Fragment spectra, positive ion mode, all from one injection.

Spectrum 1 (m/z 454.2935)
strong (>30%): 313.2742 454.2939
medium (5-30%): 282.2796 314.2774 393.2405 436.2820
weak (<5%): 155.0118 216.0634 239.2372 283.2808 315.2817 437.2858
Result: LPE 16:0, C21H44NO7P, [M+H]+; lysophosphatidylethanolamine by its class-specific fragments. Elutes at 5.8 min.
Peak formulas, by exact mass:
  m/z 454.2939 C21H45NO7P+ (precursor)
  m/z 436.2820 C21H43NO6P+ loss of H2O
  m/z 393.2405 C19H38O6P+ loss of C2H7NO
  m/z 313.2742 C19H37O3+
  m/z 282.2796 C18H36NO+

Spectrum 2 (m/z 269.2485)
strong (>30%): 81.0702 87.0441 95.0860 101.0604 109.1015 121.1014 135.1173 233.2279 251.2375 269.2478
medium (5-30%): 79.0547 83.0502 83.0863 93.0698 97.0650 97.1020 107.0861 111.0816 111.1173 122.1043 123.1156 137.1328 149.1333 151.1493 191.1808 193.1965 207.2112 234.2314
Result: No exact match. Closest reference: Lactobacillic acid, CCCCCCC1CC1CCCCCCCCCC(=O)O ([M+H]+ 297.2788), shifted by -28.0313 (-C2H4). That gives C17H32O2 ([M+H]+). The formula is firmer than the structure. Elutes at 5.8 min.
Peak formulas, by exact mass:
  m/z 269.2478 C17H33O2+ (precursor)
  m/z 251.2375 C17H31O+ loss of H2O
  m/z 233.2279 C17H29+ loss of 2 H2O
  m/z 191.1808 C14H23+ loss of C3H10O2
  m/z 151.1493 C11H19+
  m/z 137.1328 C10H17+
  m/z 135.1173 C10H15+
  m/z 121.1014 C9H13+
  m/z 111.1173 C8H15+
  m/z 111.0816 C7H11O+
  m/z 109.1015 C8H13+
  m/z 107.0861 C8H11+
  m/z 101.0604 C5H9O2+
  m/z 97.1020 C7H13+
  m/z 97.0650 C6H9O+
  m/z 95.0860 C7H11+
  m/z 93.0698 C7H9+
  m/z 87.0441 C4H7O2+
  m/z 83.0863 C6H11+
  m/z 83.0502 C5H7O+
  m/z 81.0702 C6H9+
  m/z 79.0547 C6H7+

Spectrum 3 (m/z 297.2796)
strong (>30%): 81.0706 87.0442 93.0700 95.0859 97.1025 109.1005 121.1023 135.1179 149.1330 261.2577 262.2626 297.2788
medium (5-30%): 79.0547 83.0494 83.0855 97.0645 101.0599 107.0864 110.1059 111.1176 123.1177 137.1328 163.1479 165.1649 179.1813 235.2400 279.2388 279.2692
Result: Composition C19H37O2+; not identified further. Confidence 1.00. Elutes at 6.5 min.
Peak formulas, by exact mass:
  m/z 297.2788 C19H37O2+ (precursor)
  m/z 279.2692 C19H35O+ loss of H2O
  m/z 261.2577 C19H33+ loss of 2 H2O
  m/z 165.1649 C12H21+
  m/z 163.1479 C12H19+
  m/z 149.1330 C11H17+
  m/z 137.1328 C10H17+
  m/z 135.1179 C10H15+
  m/z 123.1177 C9H15+
  m/z 121.1023 C9H13+
  m/z 111.1176 C8H15+
  m/z 107.0864 C8H11+
  m/z 101.0599 C5H9O2+
  m/z 97.1025 C7H13+
  m/z 97.0645 C6H9O+
  m/z 95.0859 C7H11+
  m/z 93.0700 C7H9+
  m/z 87.0442 C4H7O2+
  m/z 83.0855 C6H11+
  m/z 83.0494 C5H7O+
  m/z 81.0706 C6H9+
  m/z 79.0547 C6H7+

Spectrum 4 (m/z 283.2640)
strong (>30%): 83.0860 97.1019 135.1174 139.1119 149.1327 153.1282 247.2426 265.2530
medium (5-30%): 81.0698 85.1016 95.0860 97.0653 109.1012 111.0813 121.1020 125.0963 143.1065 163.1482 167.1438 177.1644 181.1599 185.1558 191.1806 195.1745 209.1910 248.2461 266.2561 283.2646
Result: Composition C18H35O2+; not identified further. Confidence 1.00. Elutes at 6.4 min.
Peak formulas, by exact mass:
  m/z 283.2646 C18H35O2+ (precursor)
  m/z 265.2530 C18H33O+ loss of H2O
  m/z 247.2426 C18H31+ loss of 2 H2O
  m/z 209.1910 C14H25O+ loss of C4H10O
  m/z 195.1745 C13H23O+ loss of C5H12O
  m/z 181.1599 C12H21O+
  m/z 167.1438 C11H19O+
  m/z 153.1282 C10H17O+
  m/z 149.1327 C11H17+
  m/z 143.1065 C8H15O2+
  m/z 139.1119 C9H15O+
  m/z 135.1174 C10H15+
  m/z 125.0963 C8H13O+
  m/z 121.1020 C9H13+
  m/z 111.0813 C7H11O+
  m/z 109.1012 C8H13+
  m/z 97.1019 C7H13+
  m/z 97.0653 C6H9O+
  m/z 95.0860 C7H11+
  m/z 85.1016 C6H13+
  m/z 83.0860 C6H11+
  m/z 81.0698 C6H9+

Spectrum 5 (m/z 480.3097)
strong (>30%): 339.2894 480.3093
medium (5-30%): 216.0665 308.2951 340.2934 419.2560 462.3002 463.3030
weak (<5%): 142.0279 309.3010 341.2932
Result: Lipid: LPE 18:1 (C23H46NO7P, [M+H]+). Double-bond position and branching are not determined. Elutes at 5.9 min.
Peak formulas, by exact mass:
  m/z 480.3093 C23H47NO7P+ (precursor)
  m/z 462.3002 C23H45NO6P+ loss of H2O
  m/z 419.2560 C21H40O6P+ loss of C2H7NO
  m/z 339.2894 C21H39O3+
  m/z 308.2951 C20H38NO+

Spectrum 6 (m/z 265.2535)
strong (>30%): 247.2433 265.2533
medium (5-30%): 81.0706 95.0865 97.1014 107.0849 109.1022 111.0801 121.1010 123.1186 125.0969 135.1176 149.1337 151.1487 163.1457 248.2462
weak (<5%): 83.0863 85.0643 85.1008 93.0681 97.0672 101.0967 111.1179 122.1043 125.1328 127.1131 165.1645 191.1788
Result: Composition C18H33O+; not identified further. Likely class: Fatty Acyls. Confidence 1.00. Elutes at 6.4 min.
Peak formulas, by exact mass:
  m/z 265.2533 C18H33O+ (precursor)
  m/z 247.2433 C18H31+ loss of H2O
  m/z 165.1645 C12H21+
  m/z 151.1487 C11H19+
  m/z 149.1337 C11H17+
  m/z 135.1176 C10H15+
  m/z 127.1131 C8H15O+
  m/z 125.1328 C9H17+
  m/z 125.0969 C8H13O+
  m/z 121.1010 C9H13+
  m/z 111.1179 C8H15+
  m/z 111.0801 C7H11O+
  m/z 109.1022 C8H13+
  m/z 101.0967 C6H13O+
  m/z 97.1014 C7H13+
  m/z 95.0865 C7H11+
  m/z 85.1008 C6H13+
  m/z 85.0643 C5H9O+
  m/z 83.0863 C6H11+
  m/z 81.0706 C6H9+

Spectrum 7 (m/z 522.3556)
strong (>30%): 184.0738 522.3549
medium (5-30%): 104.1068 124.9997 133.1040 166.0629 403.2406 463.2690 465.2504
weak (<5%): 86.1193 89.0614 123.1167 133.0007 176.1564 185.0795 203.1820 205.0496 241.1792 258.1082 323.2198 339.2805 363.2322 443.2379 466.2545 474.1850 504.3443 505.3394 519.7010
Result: Fragments are those of a lysophosphatidylcholine. Mass fits LPC 18:1, C26H52NO7P, as [M+H]+. The chain is known only by its carbons and double bonds. Elutes at 6.0 min.
Peak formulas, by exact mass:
  m/z 522.3549 C26H53NO7P+ (precursor)
  m/z 504.3443 C26H51NO6P+ loss of H2O
  m/z 184.0738 C5H15NO4P+
  m/z 166.0629 C5H13NO3P+
  m/z 124.9997 C2H6O4P+
  m/z 104.1068 C5H14NO+

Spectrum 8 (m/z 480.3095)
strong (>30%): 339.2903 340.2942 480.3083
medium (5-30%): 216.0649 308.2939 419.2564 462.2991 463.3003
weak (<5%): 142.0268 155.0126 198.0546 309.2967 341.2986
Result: lysophosphatidylethanolamine; LPE 18:1; C23H46NO7P; [M+H]+. The chain is known only by its carbons and double bonds. Elutes at 5.9 min.
Peak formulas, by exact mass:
  m/z 480.3083 C23H47NO7P+ (precursor)
  m/z 462.2991 C23H45NO6P+ loss of H2O
  m/z 419.2564 C21H40O6P+ loss of C2H7NO
  m/z 339.2903 C21H39O3+
  m/z 216.0649 C5H15NO6P+

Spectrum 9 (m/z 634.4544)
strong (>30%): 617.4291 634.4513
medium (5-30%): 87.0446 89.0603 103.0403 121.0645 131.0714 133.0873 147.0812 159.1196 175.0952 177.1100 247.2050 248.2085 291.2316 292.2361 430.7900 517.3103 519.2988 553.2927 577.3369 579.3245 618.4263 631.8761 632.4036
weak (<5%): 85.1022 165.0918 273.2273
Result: Composition C33H64NO10+; not identified further. Confidence 1.00. Elutes at 6.3 min.
Peak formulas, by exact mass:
  m/z 634.4513 C33H64NO10+ (precursor)
  m/z 618.4263 C32H60NO10+ loss of CH4
  m/z 617.4291 C33H61O10+ loss of NH3
  m/z 291.2316 C19H31O2+
  m/z 165.0918 C10H13O2+
  m/z 147.0812 C10H11O+
  m/z 133.0873 C6H13O3+
  m/z 131.0714 C6H11O3+
  m/z 121.0645 C8H9O+
  m/z 103.0403 C4H7O3+
  m/z 89.0603 C4H9O2+
  m/z 87.0446 C4H7O2+
  m/z 85.1022 C6H13+

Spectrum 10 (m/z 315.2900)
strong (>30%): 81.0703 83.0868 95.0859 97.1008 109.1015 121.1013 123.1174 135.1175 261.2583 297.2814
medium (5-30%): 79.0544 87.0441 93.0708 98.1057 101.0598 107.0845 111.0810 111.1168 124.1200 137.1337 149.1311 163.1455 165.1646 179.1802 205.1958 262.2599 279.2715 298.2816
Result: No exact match. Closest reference: Lactobacillic acid, CCCCCCC1CC1CCCCCCCCCC(=O)O ([M+H]+ 297.2788), shifted by +18.0106 (+H2O). Ion formula C19H39O3+. Suggests water added: a hydrated form, or a less dehydrated ion of the same compound. The formula is firmer than the structure. Elutes at 6.5 min.
Peak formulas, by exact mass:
  m/z 297.2814 C19H37O2+ loss of H2O
  m/z 261.2583 C19H33+ loss of 3 H2O
  m/z 165.1646 C12H21+
  m/z 137.1337 C10H17+
  m/z 135.1175 C10H15+
  m/z 123.1174 C9H15+
  m/z 121.1013 C9H13+
  m/z 111.1168 C8H15+
  m/z 111.0810 C7H11O+
  m/z 109.1015 C8H13+
  m/z 97.1008 C7H13+
  m/z 95.0859 C7H11+
  m/z 93.0708 C7H9+
  m/z 83.0868 C6H11+
  m/z 81.0703 C6H9+
  m/z 79.0544 C6H7+

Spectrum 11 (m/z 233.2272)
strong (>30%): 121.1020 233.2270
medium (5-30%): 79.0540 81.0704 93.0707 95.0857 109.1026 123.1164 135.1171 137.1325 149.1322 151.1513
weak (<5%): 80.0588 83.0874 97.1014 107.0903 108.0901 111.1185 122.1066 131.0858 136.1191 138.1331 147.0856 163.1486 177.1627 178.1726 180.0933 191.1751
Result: Composition C17H29+; not identified further. Confidence 1.00. Elutes at 5.8 min.
Peak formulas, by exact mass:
  m/z 233.2270 C17H29+ (precursor)
  m/z 163.1486 C12H19+ loss of C5H10
  m/z 149.1322 C11H17+ loss of C6H12
  m/z 137.1325 C10H17+ loss of C7H12
  m/z 135.1171 C10H15+ loss of C7H14
  m/z 123.1164 C9H15+
  m/z 121.1020 C9H13+
  m/z 109.1026 C8H13+
  m/z 97.1014 C7H13+
  m/z 95.0857 C7H11+
  m/z 93.0707 C7H9+
  m/z 81.0704 C6H9+
  m/z 79.0540 C6H7+
Chance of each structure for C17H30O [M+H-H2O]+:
  heptadeca-7,9,12-trien-6-ol, CCCCC=CCC=CC=CC(O)CCCCC, p=7%
  C=CCCCCCC(O)C=CC=CCCCCC (in silico), p=4%
  not listed, p=89%

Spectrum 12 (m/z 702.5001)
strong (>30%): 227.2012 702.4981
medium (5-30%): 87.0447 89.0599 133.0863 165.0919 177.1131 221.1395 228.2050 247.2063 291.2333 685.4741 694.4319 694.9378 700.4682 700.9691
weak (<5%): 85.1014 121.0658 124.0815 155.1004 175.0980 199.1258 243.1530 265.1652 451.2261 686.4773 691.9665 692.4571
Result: C34H72NO13+; most likely C34H68O13 as [M+NH4]+. No structure assigned. Confidence 0.93. Elutes at 6.2 min.
Peak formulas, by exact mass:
  m/z 702.4981 C34H72NO13+ (precursor)
  m/z 685.4741 C34H69O13+ loss of NH3
  m/z 291.2333 C19H31O2+
  m/z 247.2063 C17H27O+
  m/z 227.2012 C14H27O2+
  m/z 221.1395 C10H21O5+
  m/z 177.1131 C8H17O4+
  m/z 165.0919 C10H13O2+
  m/z 133.0863 C6H13O3+
  m/z 121.0658 C8H9O+
  m/z 89.0599 C4H9O2+
  m/z 87.0447 C4H7O2+
  m/z 85.1014 C6H13+
Chance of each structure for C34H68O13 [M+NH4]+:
  CCCCCCCCCCCC(=O)OCCOCCOCCOCCOCCOCCOCCOCCOCCOCCOCCO, p=44%
  not listed, p=56%

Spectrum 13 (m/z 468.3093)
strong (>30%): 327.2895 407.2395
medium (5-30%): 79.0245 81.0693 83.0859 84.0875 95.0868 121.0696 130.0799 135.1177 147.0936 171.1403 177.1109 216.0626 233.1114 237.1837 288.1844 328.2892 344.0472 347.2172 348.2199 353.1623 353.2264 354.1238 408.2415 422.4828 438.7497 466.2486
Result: LPE 17:0, C22H46NO7P, [M+H]+; lysophosphatidylethanolamine by its class-specific fragments. Branching and the place of the chain on the backbone are not determined. Elutes at 6.1 min.
Peak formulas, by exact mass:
  m/z 353.2264 C20H34O3P+
  m/z 327.2895 C20H39O3+
  m/z 135.1177 C10H15+
  m/z 95.0868 C7H11+
  m/z 83.0859 C6H11+
  m/z 81.0693 C6H9+

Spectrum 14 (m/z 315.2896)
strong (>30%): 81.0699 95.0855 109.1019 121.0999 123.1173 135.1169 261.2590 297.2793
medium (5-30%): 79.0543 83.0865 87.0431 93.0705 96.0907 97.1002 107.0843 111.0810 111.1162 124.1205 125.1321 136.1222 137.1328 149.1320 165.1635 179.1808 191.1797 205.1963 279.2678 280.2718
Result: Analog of Lactobacillic acid (CCCCCCC1CC1CCCCCCCCCC(=O)O); mass difference +18.0106, +H2O. That gives C19H39O3+. The scaffold is a hypothesis. Elutes at 6.5 min.
Peak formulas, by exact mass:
  m/z 297.2793 C19H37O2+ loss of H2O
  m/z 279.2678 C19H35O+ loss of 2 H2O
  m/z 261.2590 C19H33+ loss of 3 H2O
  m/z 165.1635 C12H21+
  m/z 137.1328 C10H17+
  m/z 135.1169 C10H15+
  m/z 125.1321 C9H17+
  m/z 123.1173 C9H15+
  m/z 111.0810 C7H11O+
  m/z 109.1019 C8H13+
  m/z 95.0855 C7H11+
  m/z 93.0705 C7H9+
  m/z 83.0865 C6H11+
  m/z 81.0699 C6H9+
  m/z 79.0543 C6H7+

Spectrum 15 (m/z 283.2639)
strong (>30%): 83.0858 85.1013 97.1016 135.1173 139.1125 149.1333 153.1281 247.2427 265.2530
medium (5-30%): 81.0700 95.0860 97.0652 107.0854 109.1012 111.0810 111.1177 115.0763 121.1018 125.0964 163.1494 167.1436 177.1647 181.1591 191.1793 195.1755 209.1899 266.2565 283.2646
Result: Composition C18H35O2+; not identified further. Confidence 1.00. Elutes at 6.4 min.
Peak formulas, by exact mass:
  m/z 283.2646 C18H35O2+ (precursor)
  m/z 265.2530 C18H33O+ loss of H2O
  m/z 247.2427 C18H31+ loss of 2 H2O
  m/z 209.1899 C14H25O+ loss of C4H10O
  m/z 195.1755 C13H23O+ loss of C5H12O
  m/z 181.1591 C12H21O+
  m/z 167.1436 C11H19O+
  m/z 153.1281 C10H17O+
  m/z 149.1333 C11H17+
  m/z 139.1125 C9H15O+
  m/z 135.1173 C10H15+
  m/z 125.0964 C8H13O+
  m/z 121.1018 C9H13+
  m/z 115.0763 C6H11O2+
  m/z 111.1177 C8H15+
  m/z 111.0810 C7H11O+
  m/z 109.1012 C8H13+
  m/z 107.0854 C8H11+
  m/z 97.1016 C7H13+
  m/z 97.0652 C6H9O+
  m/z 95.0860 C7H11+
  m/z 85.1013 C6H13+
  m/z 83.0858 C6H11+
  m/z 81.0700 C6H9+

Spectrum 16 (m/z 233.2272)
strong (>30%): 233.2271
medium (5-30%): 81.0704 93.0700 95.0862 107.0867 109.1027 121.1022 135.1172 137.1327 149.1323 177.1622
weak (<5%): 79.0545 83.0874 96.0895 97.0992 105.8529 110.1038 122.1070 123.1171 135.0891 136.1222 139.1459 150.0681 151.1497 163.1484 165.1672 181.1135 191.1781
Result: Composition C17H29+; not identified further. Confidence 1.00. Elutes at 5.8 min.
Peak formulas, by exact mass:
  m/z 233.2271 C17H29+ (precursor)
  m/z 163.1484 C12H19+ loss of C5H10
  m/z 151.1497 C11H19+ loss of C6H10
  m/z 149.1323 C11H17+ loss of C6H12
  m/z 137.1327 C10H17+ loss of C7H12
  m/z 135.1172 C10H15+ loss of C7H14
  m/z 123.1171 C9H15+
  m/z 121.1022 C9H13+
  m/z 107.0867 C8H11+
  m/z 95.0862 C7H11+
  m/z 93.0700 C7H9+
  m/z 81.0704 C6H9+
  m/z 79.0545 C6H7+
Chance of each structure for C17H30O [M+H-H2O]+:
  heptadeca-7,9,12-trien-6-ol, CCCCC=CCC=CC=CC(O)CCCCC, p=8%
  C=CCCCCCC(O)C=CC=CCCCCC (in silico), p=4%
  not listed, p=88%

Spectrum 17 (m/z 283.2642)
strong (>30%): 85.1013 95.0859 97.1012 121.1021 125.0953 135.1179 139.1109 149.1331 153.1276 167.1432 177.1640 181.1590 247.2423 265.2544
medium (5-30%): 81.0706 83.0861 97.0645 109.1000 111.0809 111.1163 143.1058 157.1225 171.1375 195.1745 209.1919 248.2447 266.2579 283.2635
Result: Composition C18H35O2+; not identified further. Confidence 1.00. Elutes at 6.4 min.
Peak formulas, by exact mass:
  m/z 283.2635 C18H35O2+ (precursor)
  m/z 265.2544 C18H33O+ loss of H2O
  m/z 247.2423 C18H31+ loss of 2 H2O
  m/z 209.1919 C14H25O+ loss of C4H10O
  m/z 195.1745 C13H23O+ loss of C5H12O
  m/z 181.1590 C12H21O+
  m/z 167.1432 C11H19O+
  m/z 157.1225 C9H17O2+
  m/z 153.1276 C10H17O+
  m/z 149.1331 C11H17+
  m/z 135.1179 C10H15+
  m/z 121.1021 C9H13+
  m/z 111.1163 C8H15+
  m/z 111.0809 C7H11O+
  m/z 97.1012 C7H13+
  m/z 97.0645 C6H9O+
  m/z 95.0859 C7H11+
  m/z 85.1013 C6H13+
  m/z 83.0861 C6H11+
  m/z 81.0706 C6H9+

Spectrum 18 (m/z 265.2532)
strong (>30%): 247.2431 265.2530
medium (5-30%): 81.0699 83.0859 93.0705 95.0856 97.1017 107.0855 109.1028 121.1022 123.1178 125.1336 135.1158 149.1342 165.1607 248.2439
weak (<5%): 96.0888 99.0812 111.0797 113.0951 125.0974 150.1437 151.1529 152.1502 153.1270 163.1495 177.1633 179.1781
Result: Composition C18H33O+; not identified further. Likely class: Fatty Acyls. Confidence 1.00. Elutes at 6.4 min.
Peak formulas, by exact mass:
  m/z 265.2530 C18H33O+ (precursor)
  m/z 247.2431 C18H31+ loss of H2O
  m/z 163.1495 C12H19+
  m/z 125.1336 C9H17+
  m/z 125.0974 C8H13O+
  m/z 123.1178 C9H15+
  m/z 121.1022 C9H13+
  m/z 107.0855 C8H11+
  m/z 99.0812 C6H11O+
  m/z 97.1017 C7H13+
  m/z 95.0856 C7H11+
  m/z 93.0705 C7H9+
  m/z 83.0859 C6H11+
  m/z 81.0699 C6H9+

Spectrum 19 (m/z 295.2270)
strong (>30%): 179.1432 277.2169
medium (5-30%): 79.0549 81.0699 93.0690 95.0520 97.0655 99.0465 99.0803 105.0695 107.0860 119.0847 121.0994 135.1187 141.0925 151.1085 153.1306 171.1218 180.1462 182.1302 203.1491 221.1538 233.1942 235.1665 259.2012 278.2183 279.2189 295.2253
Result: C18H31O3+; most likely C18H30O3 as [M+H]+. No structure assigned. Confidence 0.91. Elutes at 6.0 min.
Peak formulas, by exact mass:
  m/z 295.2253 C18H31O3+ (precursor)
  m/z 277.2169 C18H29O2+ loss of H2O
  m/z 221.1538 C14H21O2+ loss of C4H10O
  m/z 179.1432 C12H19O+
  m/z 141.0925 C8H13O2+
  m/z 107.0860 C8H11+
  m/z 105.0695 C8H9+
  m/z 99.0803 C6H11O+
  m/z 97.0655 C6H9O+
  m/z 81.0699 C6H9+
  m/z 79.0549 C6H7+

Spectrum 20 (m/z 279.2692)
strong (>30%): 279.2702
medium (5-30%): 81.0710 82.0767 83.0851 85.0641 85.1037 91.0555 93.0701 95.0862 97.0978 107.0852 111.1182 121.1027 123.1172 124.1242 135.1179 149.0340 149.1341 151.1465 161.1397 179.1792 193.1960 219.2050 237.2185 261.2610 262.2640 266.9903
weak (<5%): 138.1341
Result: Composition C19H35O+; not identified further. Confidence 1.00. Elutes at 6.5 min.
Peak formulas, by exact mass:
  m/z 279.2702 C19H35O+ (precursor)
  m/z 193.1960 C14H25+ loss of C5H10O
  m/z 179.1792 C13H23+
  m/z 135.1179 C10H15+
  m/z 123.1172 C9H15+
  m/z 111.1182 C8H15+
  m/z 107.0852 C8H11+
  m/z 95.0862 C7H11+
  m/z 93.0701 C7H9+
  m/z 91.0555 C7H7+
  m/z 83.0851 C6H11+
  m/z 81.0710 C6H9+

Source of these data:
Species: Homo sapiens
MS platform: maXis impact HD
Study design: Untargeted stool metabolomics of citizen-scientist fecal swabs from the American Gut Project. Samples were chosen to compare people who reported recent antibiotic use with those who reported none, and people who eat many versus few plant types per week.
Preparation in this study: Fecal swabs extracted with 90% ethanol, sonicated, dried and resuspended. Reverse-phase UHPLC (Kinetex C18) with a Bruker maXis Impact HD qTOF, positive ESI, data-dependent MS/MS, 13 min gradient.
Material: stool (fecal swab)
Method: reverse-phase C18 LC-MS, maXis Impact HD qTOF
Extract: 90% ethanol-water
Data set: American Gut Phase 1 - Metabolomics
Repository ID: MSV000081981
